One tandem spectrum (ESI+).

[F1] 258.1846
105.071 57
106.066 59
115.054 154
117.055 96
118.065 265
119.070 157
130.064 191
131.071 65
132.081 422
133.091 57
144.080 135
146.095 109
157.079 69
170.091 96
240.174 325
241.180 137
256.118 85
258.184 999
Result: The ion is C17H24NO+. Estimated probability 0.93. RT = 2.9 min.
Structure candidates for C17H23NO [M+H]+, most likely first: 12-pyridin-3-yldodeca-4,6,11-trien-2-ol, CC(O)CC=CC=CCCCC=Cc1cccnc1 0.07 | 12-pyridin-3-yldodeca-5,8,10-trien-2-ol, CC(O)CCC=CCC=CC=CCc1cccnc1 0.04 | 12-pyridin-3-yldodeca-4,6,8-trien-2-ol, CC(O)CC=CC=CC=CCCCc1cccnc1 0.04 | none of these 0.85

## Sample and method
Source: Alcyonacea (coral)
Mass spectrometer: maXis 4G
Preparation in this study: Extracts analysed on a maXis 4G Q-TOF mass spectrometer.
Method: maXis 4G, LC-MS/MS
Material: coral extract
Project: SIO coral
Keywords: coral
Repository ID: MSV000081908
